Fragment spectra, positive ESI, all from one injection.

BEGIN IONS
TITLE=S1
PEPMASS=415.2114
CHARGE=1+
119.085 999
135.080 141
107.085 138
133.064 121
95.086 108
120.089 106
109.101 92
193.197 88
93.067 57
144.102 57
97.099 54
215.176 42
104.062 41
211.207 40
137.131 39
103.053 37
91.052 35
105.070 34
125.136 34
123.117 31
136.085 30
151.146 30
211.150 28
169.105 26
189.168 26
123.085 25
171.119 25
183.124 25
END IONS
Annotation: Tentative composition C22H32NaO6+. Class: Prenol lipids. Estimated probability 0.52. tR 185 s.
Possible structures for C22H32O6 [M+Na]+ (probability): 0.47 CC(=O)OC1(C)C(OC(=O)C2(C)OC2C)CCC2(C)CC(=O)C(=C(C)C)CC21; 0.53 something else
Peak assignments: 95.086 C7H11+; 107.085 C8H11+; 109.101 C8H13+; 119.085 C9H11+; 133.064 C9H9O+; 135.080 C9H11O+

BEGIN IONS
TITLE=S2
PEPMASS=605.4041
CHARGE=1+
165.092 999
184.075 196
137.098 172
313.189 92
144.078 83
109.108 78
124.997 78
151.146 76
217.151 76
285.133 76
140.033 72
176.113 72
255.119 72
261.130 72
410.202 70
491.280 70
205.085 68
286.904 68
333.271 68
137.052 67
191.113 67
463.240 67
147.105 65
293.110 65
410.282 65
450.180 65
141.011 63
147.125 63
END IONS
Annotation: Ion formula C35H57O8+; adduct and structure open. Class: Prenol lipids. Estimated probability 0.95. tR 193 s.
Peak assignments: 165.092 C10H13O2+; 205.085 C12H13O3+; 255.119 C20H15+; 285.133 C14H21O6+

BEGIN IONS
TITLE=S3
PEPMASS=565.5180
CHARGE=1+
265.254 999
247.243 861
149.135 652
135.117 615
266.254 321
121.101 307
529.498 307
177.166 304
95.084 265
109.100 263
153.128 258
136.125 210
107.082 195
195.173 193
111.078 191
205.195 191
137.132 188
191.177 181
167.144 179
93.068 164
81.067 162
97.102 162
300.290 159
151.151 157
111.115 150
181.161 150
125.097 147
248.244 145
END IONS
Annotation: Ion formula C36H69O4+; adduct and structure open. Class: Fatty Acyls. Estimated probability 1.00. tR 372 s.
Peak assignments: 97.102 C7H13+; 109.100 C8H13+; 121.101 C9H13+; 125.097 C8H13O+; 135.117 C10H15+; 137.132 C10H17+; 153.128 C10H17O+; 167.144 C11H19O+; 195.173 C13H23O+; 205.195 C15H25+; 247.243 C18H31+; 265.254 C18H33O+; 529.498 C36H65O2+ loss of 2 H2O

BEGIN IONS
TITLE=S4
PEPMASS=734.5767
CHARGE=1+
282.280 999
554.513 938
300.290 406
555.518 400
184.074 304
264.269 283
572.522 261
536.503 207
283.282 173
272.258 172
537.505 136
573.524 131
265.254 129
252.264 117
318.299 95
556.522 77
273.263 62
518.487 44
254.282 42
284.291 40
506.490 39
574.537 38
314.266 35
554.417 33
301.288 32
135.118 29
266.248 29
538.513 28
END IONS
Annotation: C40H79NO10, [M+H]+: HexCer 34:0;O4 or an isomer (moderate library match). (hexosylceramide). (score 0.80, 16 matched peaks). tR 421 s.
Peak assignments: 264.269 C18H34N+; 265.254 C18H33O+; 272.258 C16H34NO2+; 282.280 C18H36NO+; 300.290 C18H38NO2+; 318.299 C18H40NO3+; 536.503 C34H66NO3+ loss of C6H14O7; 554.513 C34H68NO4+ loss of C6H12O6

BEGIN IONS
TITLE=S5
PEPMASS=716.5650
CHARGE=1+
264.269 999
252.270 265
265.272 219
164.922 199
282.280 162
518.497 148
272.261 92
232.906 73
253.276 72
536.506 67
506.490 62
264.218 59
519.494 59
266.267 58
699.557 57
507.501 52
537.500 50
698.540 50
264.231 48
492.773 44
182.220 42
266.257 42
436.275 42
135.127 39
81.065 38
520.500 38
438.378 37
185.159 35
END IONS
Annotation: Likely formula C40H77NO9 ([M+H]+, ion C40H78NO9+). Class: Sphingolipids. Estimated probability 0.94. tR 444 s.
Peak assignments: 252.270 C17H34N+; 264.218 C13H30NO4+; 264.231 C17H30NO+; 264.269 C18H34N+; 282.280 C18H36NO+; 506.490 C33H64NO2+; 518.497 C34H64NO2+ loss of C6H14O7; 519.494 C38H63+ loss of C2H15NO9; 536.506 C34H66NO3+ loss of C6H12O6; 537.500 C38H65O+ loss of C2H13NO8

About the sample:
Sample origin: Mus musculus
Acquired on: impact
Study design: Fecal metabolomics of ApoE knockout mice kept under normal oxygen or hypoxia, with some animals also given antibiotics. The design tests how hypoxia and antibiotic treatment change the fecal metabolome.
Sample metadata: material: feces; genotype: ApoE knockout
Project: ApoE-Knockout Mice Hypoxia Antibiotics
